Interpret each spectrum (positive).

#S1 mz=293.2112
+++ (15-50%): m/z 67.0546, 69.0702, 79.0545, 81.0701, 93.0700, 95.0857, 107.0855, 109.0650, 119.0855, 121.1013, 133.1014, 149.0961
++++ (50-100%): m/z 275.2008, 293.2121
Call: Composition C18H29O3+; not identified further. Confidence 1.00. Retention time: 4.2 min.
Peaks: 293.2121: C18H29O3+ precursor; 275.2008: C18H27O2+ (H2O lost); 149.0961: C10H13O+; 119.0855: C9H11+; 109.0650: C7H9O+; 107.0855: C8H11+; 95.0857: C7H11+; 93.0700: C7H9+; 81.0701: C6H9+; 79.0545: C6H7+; 69.0702: C5H9+; 67.0546: C5H7+

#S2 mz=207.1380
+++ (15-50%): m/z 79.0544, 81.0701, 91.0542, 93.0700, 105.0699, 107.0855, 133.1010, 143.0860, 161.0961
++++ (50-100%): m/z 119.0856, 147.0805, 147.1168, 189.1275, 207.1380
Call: Likely formula C13H18O2 ([M+H]+, ion C13H19O2+). Confidence 0.76. Retention time: 4.2 min.
Peaks: 207.1380: C13H19O2+ precursor; 189.1275: C13H17O+ (H2O lost); 161.0961: C11H13O+ (C2H6O lost); 147.0805: C10H11O+ (C3H8O lost); 143.0860: C11H11+ (C2H8O2 lost); 119.0856: C9H11+ (C4H8O2 lost); 107.0855: C8H11+; 105.0699: C8H9+; 93.0700: C7H9+; 91.0542: C7H7+; 81.0701: C6H9+; 79.0544: C6H7+
Candidates for C13H18O2 [M+H]+, with the chance of each: 5% CC1=CCC2(O1)C(C)=CC(=O)CC2(C)C; 5% 4-Oxo-b-ionone, CC(=O)C=CC1=C(C)C(=O)CCC1(C)C; 5% 3,5,5-trimethyl-4-[(E)-3-oxobut-1-enyl]cyclohex-2-en-1-one, CC(=O)C=CC1C(C)=CC(=O)CC1(C)C; 3% C=C1C=CCC(C)(C)C1(O)C=CC(C)=O; 82% something else

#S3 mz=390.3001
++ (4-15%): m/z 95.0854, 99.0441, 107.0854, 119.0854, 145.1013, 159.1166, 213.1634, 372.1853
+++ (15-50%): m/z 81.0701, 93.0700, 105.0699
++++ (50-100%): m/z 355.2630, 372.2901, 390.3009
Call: Composition C24H40NO3+; not identified further. Likely class: Steroids and steroid derivatives. Confidence 0.99. Retention time: 4.2 min.
Peaks: 390.3009: C24H40NO3+ precursor; 372.2901: C24H38NO2+ (H2O lost); 355.2630: C24H35O2+ (H2O + NH3 lost); 213.1634: C16H21+; 119.0854: C9H11+; 107.0854: C8H11+; 105.0699: C8H9+; 99.0441: C5H7O2+; 95.0854: C7H11+; 93.0700: C7H9+; 81.0701: C6H9+

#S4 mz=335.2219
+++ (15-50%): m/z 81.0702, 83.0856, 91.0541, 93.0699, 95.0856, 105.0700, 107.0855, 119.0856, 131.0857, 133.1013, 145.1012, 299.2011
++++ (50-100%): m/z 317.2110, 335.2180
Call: Level 4: C20H30O4 | [M+H]+. Retention time: 4.5 min.
Peaks: 335.2180: C20H31O4+ precursor; 317.2110: C20H29O3+ (H2O lost); 299.2011: C20H27O2+ (2 H2O lost); 119.0856: C9H11+; 107.0855: C8H11+; 105.0700: C8H9+; 95.0856: C7H11+; 93.0699: C7H9+; 91.0541: C7H7+; 83.0856: C6H11+; 81.0702: C6H9+

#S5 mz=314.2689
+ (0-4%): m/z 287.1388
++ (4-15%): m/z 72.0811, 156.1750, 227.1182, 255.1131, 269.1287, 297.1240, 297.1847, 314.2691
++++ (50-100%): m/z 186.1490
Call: Composition C18H36NO3+; not identified further. Confidence 0.96. Retention time: 4.2 min.
Peaks: 314.2691: C18H36NO3+ precursor; 186.1490: C10H20NO2+; 156.1750: C10H22N+; 72.0811: C4H10N+

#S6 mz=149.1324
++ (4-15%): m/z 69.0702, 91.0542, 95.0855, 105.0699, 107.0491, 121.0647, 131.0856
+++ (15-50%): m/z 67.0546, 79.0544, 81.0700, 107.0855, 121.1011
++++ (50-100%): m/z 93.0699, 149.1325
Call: Composition C11H17+; not identified further. Confidence 1.00. Retention time: 4.4 min.
Peaks: 149.1325: C11H17+ precursor; 107.0855: C8H11+ (C3H6 lost); 105.0699: C8H9+ (C3H8 lost); 95.0855: C7H11+ (C4H6 lost); 93.0699: C7H9+ (C4H8 lost); 91.0542: C7H7+ (C4H10 lost); 81.0700: C6H9+ (C5H8 lost); 79.0544: C6H7+ (C5H10 lost); 69.0702: C5H9+ (C6H8 lost); 67.0546: C5H7+ (C6H10 lost)

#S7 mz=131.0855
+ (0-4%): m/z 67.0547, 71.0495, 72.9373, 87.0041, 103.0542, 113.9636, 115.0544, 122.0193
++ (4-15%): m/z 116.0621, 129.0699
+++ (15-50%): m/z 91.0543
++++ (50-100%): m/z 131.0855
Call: Composition C10H11+; not identified further. Confidence 0.94. Retention time: 4.2 min.
Peaks: 116.0621: C9H8+•; 115.0544: C9H7+ (CH4 lost); 103.0542: C8H7+ (C2H4 lost); 91.0543: C7H7+ (C3H4 lost); 67.0547: C5H7+ (C5H4 lost)

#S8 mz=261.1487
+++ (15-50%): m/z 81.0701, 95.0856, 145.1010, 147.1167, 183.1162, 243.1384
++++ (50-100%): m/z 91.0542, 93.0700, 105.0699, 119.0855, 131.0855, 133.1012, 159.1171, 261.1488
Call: Composition C16H21O3+; not identified further. Confidence 1.00. Retention time: 4.2 min.
Peaks: 261.1488: C16H21O3+ precursor; 243.1384: C16H19O2+ (H2O lost); 183.1162: C14H15+ (C2H6O3 lost); 119.0855: C9H11+; 105.0699: C8H9+; 95.0856: C7H11+; 93.0700: C7H9+; 91.0542: C7H7+; 81.0701: C6H9+

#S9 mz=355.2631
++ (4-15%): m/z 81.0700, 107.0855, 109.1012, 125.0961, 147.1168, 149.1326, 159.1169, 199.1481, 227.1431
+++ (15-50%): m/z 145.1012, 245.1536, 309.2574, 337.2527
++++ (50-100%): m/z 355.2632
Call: Composition C24H35O2+; not identified further. Confidence 1.00. Retention time: 4.3 min.
Peaks: 355.2632: C24H35O2+ precursor; 337.2527: C24H33O+ (H2O lost); 309.2574: C23H33+ (CH2O2 lost); 245.1536: C16H21O2+; 227.1431: C16H19O+; 199.1481: C15H19+; 149.1326: C11H17+; 125.0961: C8H13O+; 109.1012: C8H13+; 107.0855: C8H11+; 81.0700: C6H9+

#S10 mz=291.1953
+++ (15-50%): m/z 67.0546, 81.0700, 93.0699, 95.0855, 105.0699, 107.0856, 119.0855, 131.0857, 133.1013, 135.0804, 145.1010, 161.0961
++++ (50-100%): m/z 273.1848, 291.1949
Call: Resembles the [M+H-H2O]+ spectrum of Prostaglandin A1 (CCCCCC(O)C=CC1C=CC(=O)C1CCCCCCC(=O)O, m/z 319.2268); the precursor differs by -C2H4. That gives C18H27O3+. The link is tentative. Retention time: 4.3 min.
Peaks: 291.1949: C18H27O3+ precursor; 273.1848: C18H25O2+ (H2O lost); 161.0961: C11H13O+; 135.0804: C9H11O+; 119.0855: C9H11+; 107.0856: C8H11+; 105.0699: C8H9+; 95.0855: C7H11+; 93.0699: C7H9+; 81.0700: C6H9+; 67.0546: C5H7+

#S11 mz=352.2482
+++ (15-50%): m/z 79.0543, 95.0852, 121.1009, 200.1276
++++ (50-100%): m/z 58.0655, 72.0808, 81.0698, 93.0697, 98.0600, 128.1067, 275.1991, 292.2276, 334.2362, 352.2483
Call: Composition C20H34NO4+; not identified further. Confidence 0.99. Retention time: 4.2 min.
Peaks: 352.2483: C20H34NO4+ precursor; 292.2276: C18H30NO2+ (C2H4O2 lost); 200.1276: C10H18NO3+; 128.1067: C7H14NO+; 98.0600: C5H8NO+; 95.0852: C7H11+; 93.0697: C7H9+; 81.0698: C6H9+; 79.0543: C6H7+; 72.0808: C4H10N+; 58.0655: C3H8N+

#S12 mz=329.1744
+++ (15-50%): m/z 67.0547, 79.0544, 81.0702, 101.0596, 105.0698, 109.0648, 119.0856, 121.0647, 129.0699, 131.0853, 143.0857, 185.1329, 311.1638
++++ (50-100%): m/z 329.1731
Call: Tentative composition C20H25O4+. Confidence 0.54. Retention time: 4.4 min.
Peaks: 329.1731: C20H25O4+ precursor; 311.1638: C20H23O3+ (H2O lost); 185.1329: C14H17+; 143.0857: C11H11+; 129.0699: C10H9+; 121.0647: C8H9O+; 119.0856: C9H11+; 109.0648: C7H9O+; 105.0698: C8H9+; 101.0596: C5H9O2+; 81.0702: C6H9+; 79.0544: C6H7+; 67.0547: C5H7+

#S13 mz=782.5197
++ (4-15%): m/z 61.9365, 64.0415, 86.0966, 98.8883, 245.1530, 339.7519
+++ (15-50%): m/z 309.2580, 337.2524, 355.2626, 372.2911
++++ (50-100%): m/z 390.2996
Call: Unknown. Retention time: 4.3 min.

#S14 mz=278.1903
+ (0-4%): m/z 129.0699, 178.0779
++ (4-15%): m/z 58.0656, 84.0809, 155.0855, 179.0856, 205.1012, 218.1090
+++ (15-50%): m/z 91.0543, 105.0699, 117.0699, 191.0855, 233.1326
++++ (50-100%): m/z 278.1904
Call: [M+H]+, C20H23N, c1ccc2c(c1)C(=CCCN(C)C)c1ccccc1CC2, Amitriptyline [level 2]. Retention time: 4.4 min.
Peaks: 278.1904: C20H24N+ precursor; 233.1326: C18H17+ (C2H7N lost); 218.1090: C17H14+•; 205.1012: C16H13+ (*C=C1c2ccccc2CCc2ccccc21); 191.0855: C15H11+ (C5H13N lost); 179.0856: C14H11+ (C6H13N lost); 155.0855: C12H11+; 129.0699: C10H9+; 117.0699: C9H9+; 105.0699: C8H9+; 91.0543: C7H7+ benzyl/tropylium; 84.0809: C5H10N+; 58.0656: C3H8N+ dimethyliminium

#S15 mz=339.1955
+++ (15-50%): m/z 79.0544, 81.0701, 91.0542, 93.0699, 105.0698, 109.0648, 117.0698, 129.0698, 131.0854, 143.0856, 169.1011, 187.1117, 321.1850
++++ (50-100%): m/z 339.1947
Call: Composition C22H27O3+; not identified further. Confidence 1.00. Retention time: 4.4 min.
Peaks: 339.1947: C22H27O3+ precursor; 321.1850: C22H25O2+ (H2O lost); 187.1117: C13H15O+; 169.1011: C13H13+; 143.0856: C11H11+; 129.0698: C10H9+; 117.0698: C9H9+; 109.0648: C7H9O+; 105.0698: C8H9+; 93.0699: C7H9+; 91.0542: C7H7+; 81.0701: C6H9+; 79.0544: C6H7+

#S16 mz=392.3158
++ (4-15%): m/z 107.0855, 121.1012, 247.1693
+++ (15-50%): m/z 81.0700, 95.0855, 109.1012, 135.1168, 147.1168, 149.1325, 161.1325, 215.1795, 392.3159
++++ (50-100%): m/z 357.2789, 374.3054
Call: Composition C24H42NO3+; not identified further. Confidence 1.00. Retention time: 4.5 min.
Peaks: 392.3159: C24H42NO3+ precursor; 374.3054: C24H40NO2+ (H2O lost); 357.2789: C24H37O2+ (H2O + NH3 lost); 247.1693: C16H23O2+; 215.1795: C16H23+; 161.1325: C12H17+; 149.1325: C11H17+; 109.1012: C8H13+; 107.0855: C8H11+; 95.0855: C7H11+; 81.0700: C6H9+

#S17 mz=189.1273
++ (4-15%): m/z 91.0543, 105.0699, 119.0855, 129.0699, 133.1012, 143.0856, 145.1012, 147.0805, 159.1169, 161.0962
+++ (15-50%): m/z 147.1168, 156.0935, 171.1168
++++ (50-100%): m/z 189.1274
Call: Composition C13H17O+; not identified further. Confidence 1.00. Retention time: 4.2 min.
Peaks: 189.1274: C13H17O+ precursor; 171.1168: C13H15+ (H2O lost); 161.0962: C11H13O+ (C2H4 lost); 156.0935: C12H12+•; 147.0805: C10H11O+ (C3H6 lost); 143.0856: C11H11+ (C2H6O lost); 129.0699: C10H9+ (C3H8O lost); 119.0855: C9H11+ (C4H6O lost); 105.0699: C8H9+ (C5H8O lost); 91.0543: C7H7+ (C6H10O lost)

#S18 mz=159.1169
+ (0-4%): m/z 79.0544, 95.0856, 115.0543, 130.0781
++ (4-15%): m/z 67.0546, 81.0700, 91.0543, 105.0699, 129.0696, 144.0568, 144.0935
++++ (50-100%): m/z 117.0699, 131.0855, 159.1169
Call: Composition C12H15+; not identified further. Confidence 1.00. Retention time: 4.2 min.
Peaks: 129.0696: C10H9+ (C2H6 lost); 117.0699: C9H9+ (C3H6 lost); 115.0543: C9H7+ (C3H8 lost); 105.0699: C8H9+ (C4H6 lost); 95.0856: C7H11+ (C5H4 lost); 91.0543: C7H7+ (C5H8 lost); 81.0700: C6H9+ (C6H6 lost); 79.0544: C6H7+ (C6H8 lost); 67.0546: C5H7+ (C7H8 lost)

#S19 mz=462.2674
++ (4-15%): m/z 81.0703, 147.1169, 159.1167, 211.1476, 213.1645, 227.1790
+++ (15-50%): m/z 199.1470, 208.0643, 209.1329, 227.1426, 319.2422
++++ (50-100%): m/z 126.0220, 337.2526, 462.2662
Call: Tentative composition C26H40NO4S+. Confidence 0.64. Retention time: 4.2 min.
Peaks: 462.2662: C26H40NO4S+ precursor; 337.2526: C24H33O+; 319.2422: C24H31+; 227.1790: C17H23+; 227.1426: C16H19O+; 213.1645: C16H21+; 211.1476: C16H19+; 209.1329: C16H17+; 208.0643: C7H14NO4S+; 126.0220: C2H8NO3S+; 81.0703: C6H9+

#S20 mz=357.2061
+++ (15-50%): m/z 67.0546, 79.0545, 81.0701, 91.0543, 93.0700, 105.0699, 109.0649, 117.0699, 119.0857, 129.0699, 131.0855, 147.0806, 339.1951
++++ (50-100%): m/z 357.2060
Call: Composition C22H29O4+; not identified further. Confidence 0.94. Retention time: 4.2 min.
Peaks: 357.2060: C22H29O4+ precursor; 339.1951: C22H27O3+ (H2O lost); 147.0806: C10H11O+; 129.0699: C10H9+; 119.0857: C9H11+; 117.0699: C9H9+; 109.0649: C7H9O+; 105.0699: C8H9+; 93.0700: C7H9+; 91.0543: C7H7+; 81.0701: C6H9+; 79.0545: C6H7+; 67.0546: C5H7+

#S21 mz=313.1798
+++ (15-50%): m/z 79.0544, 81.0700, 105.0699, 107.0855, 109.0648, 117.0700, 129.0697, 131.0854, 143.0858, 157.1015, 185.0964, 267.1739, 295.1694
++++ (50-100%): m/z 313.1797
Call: Composition C20H25O3+; not identified further. Confidence 1.00. Retention time: 4.3 min.
Peaks: 313.1797: C20H25O3+ precursor; 295.1694: C20H23O2+ (H2O lost); 267.1739: C19H23O+ (CH2O2 lost); 185.0964: C13H13O+; 157.1015: C12H13+; 143.0858: C11H11+; 129.0697: C10H9+; 117.0700: C9H9+; 109.0648: C7H9O+; 107.0855: C8H11+; 105.0699: C8H9+; 81.0700: C6H9+; 79.0544: C6H7+

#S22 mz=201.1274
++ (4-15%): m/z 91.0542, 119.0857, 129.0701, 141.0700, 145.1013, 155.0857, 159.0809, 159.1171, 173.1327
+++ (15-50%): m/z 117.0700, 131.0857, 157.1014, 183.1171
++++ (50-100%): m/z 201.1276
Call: Composition C14H17O+; not identified further. Confidence 1.00. Retention time: 4.5 min.
Peaks: 201.1276: C14H17O+ precursor; 183.1171: C14H15+ (H2O lost); 173.1327: C13H17+ (CO lost); 159.0809: C11H11O+ (C3H6 lost); 157.1014: C12H13+ (C2H4O lost); 155.0857: C12H11+ (C2H6O lost); 141.0700: C11H9+ (C3H8O lost); 129.0701: C10H9+ (C4H8O lost); 119.0857: C9H11+ (C5H6O lost); 117.0700: C9H9+ (C5H8O lost); 91.0542: C7H7+

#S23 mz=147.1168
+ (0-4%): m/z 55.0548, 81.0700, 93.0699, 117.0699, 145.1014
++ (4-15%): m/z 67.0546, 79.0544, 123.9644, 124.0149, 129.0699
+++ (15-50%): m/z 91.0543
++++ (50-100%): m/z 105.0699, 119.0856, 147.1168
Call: Composition C11H15+; not identified further. Confidence 1.00. Retention time: 4.6 min.
Peaks: 119.0856: C9H11+ (C2H4 lost); 117.0699: C9H9+ (C2H6 lost); 105.0699: C8H9+ (C3H6 lost); 93.0699: C7H9+ (C4H6 lost); 91.0543: C7H7+ (C4H8 lost); 81.0700: C6H9+ (C5H6 lost); 79.0544: C6H7+ (C5H8 lost); 67.0546: C5H7+ (C6H8 lost); 55.0548: C4H7+ (C7H8 lost)

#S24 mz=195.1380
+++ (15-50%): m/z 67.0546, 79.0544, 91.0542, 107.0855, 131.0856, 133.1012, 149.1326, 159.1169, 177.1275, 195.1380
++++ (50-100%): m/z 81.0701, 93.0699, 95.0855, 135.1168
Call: Composition C12H19O2+; not identified further. Confidence 1.00. Retention time: 4.4 min.
Peaks: 195.1380: C12H19O2+ precursor; 177.1275: C12H17O+ (H2O lost); 149.1326: C11H17+ (CH2O2 lost); 107.0855: C8H11+ (C4H8O2 lost); 95.0855: C7H11+; 93.0699: C7H9+; 91.0542: C7H7+; 81.0701: C6H9+; 79.0544: C6H7+; 67.0546: C5H7+

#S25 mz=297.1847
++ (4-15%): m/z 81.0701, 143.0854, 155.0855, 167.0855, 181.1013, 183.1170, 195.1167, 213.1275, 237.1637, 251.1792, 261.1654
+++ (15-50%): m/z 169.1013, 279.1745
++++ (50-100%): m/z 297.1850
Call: Composition C20H25O2+; not identified further. Confidence 1.00. Retention time: 4.3 min.
Peaks: 297.1850: C20H25O2+ precursor; 279.1745: C20H23O+ (H2O lost); 251.1792: C19H23+ (CH2O2 lost); 237.1637: C18H21+ (C2H4O2 lost); 213.1275: C15H17O+ (C5H8O lost); 195.1167: C15H15+; 183.1170: C14H15+; 181.1013: C14H13+; 169.1013: C13H13+; 167.0855: C13H11+; 155.0855: C12H11+; 143.0854: C11H11+; 81.0701: C6H9+

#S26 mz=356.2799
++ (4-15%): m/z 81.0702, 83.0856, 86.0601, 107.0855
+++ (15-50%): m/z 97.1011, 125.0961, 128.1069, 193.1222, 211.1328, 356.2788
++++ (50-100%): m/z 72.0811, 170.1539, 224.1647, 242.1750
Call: Composition C20H38NO4+; not identified further. Confidence 0.98. Retention time: 4.3 min.
Peaks: 356.2788: C20H38NO4+ precursor; 242.1750: C13H24NO3+; 224.1647: C13H22NO2+; 211.1328: C12H19O3+; 193.1222: C12H17O2+; 170.1539: C10H20NO+; 128.1069: C7H14NO+; 125.0961: C8H13O+; 107.0855: C8H11+; 97.1011: C7H13+; 86.0601: C4H8NO+; 83.0856: C6H11+; 81.0702: C6H9+; 72.0811: C4H10N+

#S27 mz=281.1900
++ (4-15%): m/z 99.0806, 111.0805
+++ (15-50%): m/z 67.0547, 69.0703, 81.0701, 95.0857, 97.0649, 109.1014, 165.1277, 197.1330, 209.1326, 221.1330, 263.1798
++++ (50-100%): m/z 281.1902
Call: Composition C20H25O+; not identified further. Confidence 0.99. Retention time: 4.5 min.
Peaks: 281.1902: C20H25O+ precursor; 263.1798: C20H23+ (H2O lost); 221.1330: C17H17+ (C3H8O lost); 209.1326: C16H17+ (C4H8O lost); 197.1330: C15H17+ (C5H8O lost); 165.1277: C11H17O+; 111.0805: C7H11O+; 109.1014: C8H13+; 99.0806: C6H11O+; 97.0649: C6H9O+; 95.0857: C7H11+; 81.0701: C6H9+; 69.0703: C5H9+; 67.0547: C5H7+

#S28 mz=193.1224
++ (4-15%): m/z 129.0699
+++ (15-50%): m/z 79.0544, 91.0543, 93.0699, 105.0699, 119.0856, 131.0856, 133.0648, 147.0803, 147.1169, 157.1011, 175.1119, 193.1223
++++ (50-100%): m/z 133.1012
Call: Composition C12H17O2+; not identified further. Confidence 1.00. Retention time: 4.5 min.
Peaks: 193.1223: C12H17O2+ precursor; 175.1119: C12H15O+ (H2O lost); 157.1011: C12H13+ (2 H2O lost); 147.0803: C10H11O+ (C2H6O lost); 133.0648: C9H9O+ (C3H8O lost); 129.0699: C10H9+ (C2H8O2 lost); 119.0856: C9H11+ (C3H6O2 lost); 105.0699: C8H9+ (C4H8O2 lost); 93.0699: C7H9+; 91.0543: C7H7+; 79.0544: C6H7+

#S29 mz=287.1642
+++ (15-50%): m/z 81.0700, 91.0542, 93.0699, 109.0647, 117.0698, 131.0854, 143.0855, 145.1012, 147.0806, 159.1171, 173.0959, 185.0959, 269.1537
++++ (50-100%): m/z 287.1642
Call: Composition C18H23O3+; not identified further. Confidence 0.99. Retention time: 4.4 min.
Peaks: 287.1642: C18H23O3+ precursor; 269.1537: C18H21O2+ (H2O lost); 185.0959: C13H13O+; 173.0959: C12H13O+; 147.0806: C10H11O+; 143.0855: C11H11+; 117.0698: C9H9+; 109.0647: C7H9O+; 93.0699: C7H9+; 91.0542: C7H7+; 81.0700: C6H9+

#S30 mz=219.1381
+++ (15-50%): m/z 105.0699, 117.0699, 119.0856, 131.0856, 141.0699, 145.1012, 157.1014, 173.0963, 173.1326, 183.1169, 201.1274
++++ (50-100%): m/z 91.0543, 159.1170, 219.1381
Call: Composition C14H19O2+; not identified further. Confidence 1.00. Retention time: 4.4 min.
Peaks: 219.1381: C14H19O2+ precursor; 201.1274: C14H17O+ (H2O lost); 183.1169: C14H15+ (2 H2O lost); 173.1326: C13H17+ (CH2O2 lost); 173.0963: C12H13O+ (C2H6O lost); 157.1014: C12H13+ (C2H6O2 lost); 141.0699: C11H9+ (C3H10O2 lost); 119.0856: C9H11+; 117.0699: C9H9+; 105.0699: C8H9+; 91.0543: C7H7+

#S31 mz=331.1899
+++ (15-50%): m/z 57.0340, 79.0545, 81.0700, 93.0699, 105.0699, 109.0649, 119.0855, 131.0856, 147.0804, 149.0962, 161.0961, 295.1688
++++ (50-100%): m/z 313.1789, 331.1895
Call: Composition C20H27O4+; not identified further. Confidence 0.99. Retention time: 4.4 min.
Peaks: 331.1895: C20H27O4+ precursor; 313.1789: C20H25O3+ (H2O lost); 295.1688: C20H23O2+ (2 H2O lost); 161.0961: C11H13O+; 149.0962: C10H13O+; 147.0804: C10H11O+; 119.0855: C9H11+; 109.0649: C7H9O+; 105.0699: C8H9+; 93.0699: C7H9+; 81.0700: C6H9+; 79.0545: C6H7+; 57.0340: C3H5O+

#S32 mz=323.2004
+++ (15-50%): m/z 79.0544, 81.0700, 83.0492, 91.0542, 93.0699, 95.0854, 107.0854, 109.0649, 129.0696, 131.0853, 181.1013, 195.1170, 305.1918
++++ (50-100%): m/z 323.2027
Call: Not annotated. Retention time: 4.3 min.

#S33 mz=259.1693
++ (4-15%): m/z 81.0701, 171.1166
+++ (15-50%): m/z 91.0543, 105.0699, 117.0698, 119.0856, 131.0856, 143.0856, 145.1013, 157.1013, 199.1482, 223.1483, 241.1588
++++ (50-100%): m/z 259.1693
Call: Composition C17H23O2+; not identified further. Confidence 1.00. Retention time: 4.4 min.
Peaks: 259.1693: C17H23O2+ precursor; 241.1588: C17H21O+ (H2O lost); 223.1483: C17H19+ (2 H2O lost); 199.1482: C15H19+ (C2H4O2 lost); 171.1166: C13H15+ (C4H8O2 lost); 157.1013: C12H13+; 143.0856: C11H11+; 119.0856: C9H11+; 117.0698: C9H9+; 105.0699: C8H9+; 91.0543: C7H7+; 81.0701: C6H9+

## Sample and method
Source given for the study: environmental samples
MS platform: Q Exactive
Preparation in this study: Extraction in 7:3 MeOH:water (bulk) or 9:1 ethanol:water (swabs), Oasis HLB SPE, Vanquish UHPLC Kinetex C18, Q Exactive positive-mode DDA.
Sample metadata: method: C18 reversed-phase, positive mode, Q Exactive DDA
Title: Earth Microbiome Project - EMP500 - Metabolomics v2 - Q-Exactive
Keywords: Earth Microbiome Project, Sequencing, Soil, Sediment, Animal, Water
